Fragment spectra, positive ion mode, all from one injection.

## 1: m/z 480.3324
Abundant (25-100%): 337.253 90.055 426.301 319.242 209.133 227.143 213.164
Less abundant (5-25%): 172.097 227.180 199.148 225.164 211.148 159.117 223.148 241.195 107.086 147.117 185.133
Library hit: Ala-CA; C27H45NO6; [M+H]+; CC(NC(=O)CCC(C)C1CCC2C3C(O)CC4CC(O)CCC4(C)C3CC(O)C12C)C(=O)O. Eluted at 489 s.
Assigned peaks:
- 426.301 = C27H40NO3+
- 337.253 = C24H33O+
- 319.242 = C24H31+
- 241.195 = C18H25+
- 227.180 = C17H23+
- 227.143 = C16H19O+
- 225.164 = C17H21+
- 223.148 = C17H19+
- 213.164 = C16H21+
- 211.148 = C16H19+
- 209.133 = C16H17+
- 199.148 = C15H19+
- 185.133 = C14H17+
- 172.097 = C8H14NO3+ (piece *C(C)CCC(=O)NC(C)C(=O)O)
- 159.117 = C12H15+
- 147.117 = C11H15+
- 107.086 = C8H11+
- 90.055 = C3H8NO2+

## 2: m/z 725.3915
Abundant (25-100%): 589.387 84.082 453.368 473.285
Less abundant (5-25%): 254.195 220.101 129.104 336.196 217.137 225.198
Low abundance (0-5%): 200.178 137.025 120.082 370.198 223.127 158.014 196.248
Unknown. Eluted at 493 s.

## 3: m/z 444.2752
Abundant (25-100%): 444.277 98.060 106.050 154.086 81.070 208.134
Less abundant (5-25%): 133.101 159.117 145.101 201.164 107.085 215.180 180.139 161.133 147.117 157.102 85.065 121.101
Ion formula C26H38NO5+; adduct and structure open. Eluted at 495 s.
Assigned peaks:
- 444.277 = precursor
- 215.180 = C16H23+
- 208.134 = C12H18NO2+
- 201.164 = C15H21+
- 180.139 = C11H18NO+
- 161.133 = C12H17+
- 159.117 = C12H15+
- 157.102 = C12H13+
- 154.086 = C8H12NO2+
- 147.117 = C11H15+
- 145.101 = C11H13+
- 133.101 = C10H13+
- 121.101 = C9H13+
- 107.085 = C8H11+
- 106.050 = C3H8NO3+
- 98.060 = C5H8NO+
- 85.065 = C5H9O+
- 81.070 = C6H9+

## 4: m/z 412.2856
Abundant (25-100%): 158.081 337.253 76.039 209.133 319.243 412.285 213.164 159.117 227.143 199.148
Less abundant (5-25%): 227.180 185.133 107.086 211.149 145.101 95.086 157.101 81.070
Ion formula C26H38NO3+; adduct and structure open. Class: Steroids and steroid derivatives. May be an in-source fragment. Eluted at 493 s.
Assigned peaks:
- 412.285 = precursor
- 337.253 = C24H33O+
- 319.243 = C24H31+
- 227.180 = C17H23+
- 227.143 = C16H19O+
- 213.164 = C16H21+
- 211.149 = C16H19+
- 209.133 = C16H17+
- 199.148 = C15H19+
- 185.133 = C14H17+
- 159.117 = C12H15+
- 158.081 = C7H12NO3+
- 157.101 = C12H13+
- 145.101 = C11H13+
- 107.086 = C8H11+
- 95.086 = C7H11+
- 81.070 = C6H9+
- 76.039 = C2H6NO2+

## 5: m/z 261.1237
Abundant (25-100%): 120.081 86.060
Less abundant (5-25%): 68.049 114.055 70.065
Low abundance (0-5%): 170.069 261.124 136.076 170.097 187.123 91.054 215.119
Ion C14H17N2O3+, likely [M+H]+ of C14H16N2O3; structure open. Class: Carboxylic acids and derivatives. Eluted at 497 s.
Structure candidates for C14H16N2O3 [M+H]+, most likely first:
- cyclo(Phe-4-Hyp), O=C1C(Cc2ccccc2)N=C(O)C2CC(O)CN12 (30%)
- cyclo(tyrosyl-prolyl), O=C1NC(Cc2ccc(O)cc2)C(=O)N2CCCC12 (27%)
- cyclo(-L-Phe-D-6-Hyp), O=C1C(Cc2ccccc2)N=C(O)C2(O)CCCN12 (9%)
- O=C1NC(Cc2ccccc2)C(=O)N2CCC(O)C12 (3%)
- not listed (31%)
Assigned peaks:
- 261.124 = precursor
- 120.081 = C8H10N+
- 114.055 = C5H8NO2+
- 86.060 = C4H8NO+
- 70.065 = C4H8N+
- 68.049 = C4H6N+

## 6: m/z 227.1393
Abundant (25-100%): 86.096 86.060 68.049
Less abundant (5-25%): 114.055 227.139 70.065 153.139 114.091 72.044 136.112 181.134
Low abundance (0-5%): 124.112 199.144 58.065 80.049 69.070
Level 2: cyclo(L-Leu-L-4-Hyp) | C11H18N2O3 | [M+H]+ | CC(C)CC1NC(=O)C2CC(O)CN2C1=O No standard was run, so an isomer is possible. Belongs to Organic acids and derivatives > Carboxylic acids and derivatives. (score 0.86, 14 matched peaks). Eluted at 496 s.
Assigned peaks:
- 227.139 = precursor
- 199.144 = C10H19N2O2+
- 181.134 = C10H17N2O+
- 153.139 = C9H17N2+
- 136.112 = C9H14N+
- 124.112 = C8H14N+
- 114.091 = C6H12NO+
- 114.055 = C5H8NO2+
- 86.096 = C5H12N+
- 86.060 = C4H8NO+
- 80.049 = C5H6N+
- 72.044 = C3H6NO+
- 70.065 = C4H8N+
- 69.070 = C5H9+
- 68.049 = C4H6N+
- 58.065 = C3H8N+

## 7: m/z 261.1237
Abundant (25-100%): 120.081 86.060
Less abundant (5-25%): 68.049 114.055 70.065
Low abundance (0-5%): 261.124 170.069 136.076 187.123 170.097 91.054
Ion C14H17N2O3+, likely [M+H]+ of C14H16N2O3; structure open. Class: Carboxylic acids and derivatives. Eluted at 492 s.
Structure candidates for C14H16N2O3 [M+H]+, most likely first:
- cyclo(Phe-4-Hyp), O=C1C(Cc2ccccc2)N=C(O)C2CC(O)CN12 (30%)
- cyclo(tyrosyl-prolyl), O=C1NC(Cc2ccc(O)cc2)C(=O)N2CCCC12 (27%)
- cyclo(-L-Phe-D-6-Hyp), O=C1C(Cc2ccccc2)N=C(O)C2(O)CCCN12 (9%)
- O=C1NC(Cc2ccccc2)C(=O)N2CCC(O)C12 (3%)
- not listed (31%)
Assigned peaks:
- 261.124 = precursor
- 120.081 = C8H10N+
- 114.055 = C5H8NO2+
- 86.060 = C4H8NO+
- 70.065 = C4H8N+
- 68.049 = C4H6N+

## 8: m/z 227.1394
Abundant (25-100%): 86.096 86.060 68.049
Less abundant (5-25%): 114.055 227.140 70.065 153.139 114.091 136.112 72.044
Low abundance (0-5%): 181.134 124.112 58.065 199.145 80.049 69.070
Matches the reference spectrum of cyclo(L-Leu-L-4-Hyp). Formula C11H18N2O3, ion [M+H]+, structure CC(C)CC1NC(=O)C2CC(O)CN2C1=O. Stereochemistry is not determined. Compound class: Organic acids and derivatives / Carboxylic acids and derivatives. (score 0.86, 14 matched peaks). Eluted at 490 s.
Assigned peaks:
- 227.140 = precursor
- 199.145 = C10H19N2O2+
- 181.134 = C10H17N2O+
- 153.139 = C9H17N2+
- 136.112 = C9H14N+
- 124.112 = C8H14N+
- 114.091 = C6H12NO+
- 114.055 = C5H8NO2+
- 86.096 = C5H12N+
- 86.060 = C4H8NO+
- 80.049 = C5H6N+
- 72.044 = C3H6NO+
- 70.065 = C4H8N+
- 69.070 = C5H9+
- 68.049 = C4H6N+
- 58.065 = C3H8N+

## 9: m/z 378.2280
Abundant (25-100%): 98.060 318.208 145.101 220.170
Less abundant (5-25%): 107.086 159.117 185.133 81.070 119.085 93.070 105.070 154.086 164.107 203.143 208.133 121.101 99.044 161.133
Ion formula C21H32NO5+; adduct and structure open. Eluted at 505 s.
Assigned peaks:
- 318.208 = C19H28NO3+
- 220.170 = C14H22NO+
- 208.133 = C12H18NO2+
- 203.143 = C14H19O+
- 185.133 = C14H17+
- 164.107 = C10H14NO+
- 161.133 = C12H17+
- 159.117 = C12H15+
- 154.086 = C8H12NO2+
- 145.101 = C11H13+
- 121.101 = C9H13+
- 119.085 = C9H11+
- 107.086 = C8H11+
- 105.070 = C8H9+
- 99.044 = C5H7O2+
- 98.060 = C5H8NO+
- 93.070 = C7H9+
- 81.070 = C6H9+

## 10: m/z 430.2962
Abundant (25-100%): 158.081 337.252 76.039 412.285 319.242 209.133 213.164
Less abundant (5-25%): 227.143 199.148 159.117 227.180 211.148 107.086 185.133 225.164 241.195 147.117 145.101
Ion formula C26H40NO4+; adduct and structure open. Class: Steroids and steroid derivatives. Eluted at 492 s.
Assigned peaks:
- 412.285 = C26H38NO3+
- 337.252 = C24H33O+
- 319.242 = C24H31+
- 241.195 = C18H25+
- 227.180 = C17H23+
- 227.143 = C16H19O+
- 225.164 = C17H21+
- 213.164 = C16H21+
- 211.148 = C16H19+
- 209.133 = C16H17+
- 199.148 = C15H19+
- 185.133 = C14H17+
- 159.117 = C12H15+
- 158.081 = C7H12NO3+
- 147.117 = C11H15+
- 145.101 = C11H13+
- 107.086 = C8H11+
- 76.039 = C2H6NO2+

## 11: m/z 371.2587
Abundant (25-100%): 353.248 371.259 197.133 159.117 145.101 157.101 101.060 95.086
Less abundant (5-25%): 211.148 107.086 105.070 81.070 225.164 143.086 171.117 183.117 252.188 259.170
Ion formula C24H35O3+; adduct and structure open. Class: Steroids and steroid derivatives. May be an in-source fragment. Eluted at 490 s.
Assigned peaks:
- 371.259 = precursor
- 353.248 = C24H33O2+
- 259.170 = C17H23O2+
- 252.188 = C19H24+•
- 225.164 = C17H21+
- 211.148 = C16H19+
- 197.133 = C15H17+
- 183.117 = C14H15+
- 171.117 = C13H15+
- 159.117 = C12H15+
- 157.101 = C12H13+
- 145.101 = C11H13+
- 143.086 = C11H11+
- 107.086 = C8H11+
- 105.070 = C8H9+
- 101.060 = C5H9O2+
- 95.086 = C7H11+
- 81.070 = C6H9+

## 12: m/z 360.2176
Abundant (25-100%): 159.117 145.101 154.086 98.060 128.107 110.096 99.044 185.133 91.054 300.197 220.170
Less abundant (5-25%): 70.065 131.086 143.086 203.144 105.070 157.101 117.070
Precursor ion composition C21H30NO4+; no structure assigned. Eluted at 504 s.
Assigned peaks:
- 220.170 = C14H22NO+
- 203.144 = C14H19O+
- 185.133 = C14H17+
- 159.117 = C12H15+
- 157.101 = C12H13+
- 154.086 = C8H12NO2+
- 145.101 = C11H13+
- 143.086 = C11H11+
- 131.086 = C10H11+
- 117.070 = C9H9+
- 105.070 = C8H9+
- 99.044 = C5H7O2+
- 91.054 = C7H7+

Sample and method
Organism: Burkholderia
Mass spectrometer: Orbitrap ID-X
Preparation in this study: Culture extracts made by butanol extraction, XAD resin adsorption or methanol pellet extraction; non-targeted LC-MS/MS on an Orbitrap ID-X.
Extract: butanol
Medium: 2S4G
Method: Orbitrap ID-X LC-MS/MS
Project: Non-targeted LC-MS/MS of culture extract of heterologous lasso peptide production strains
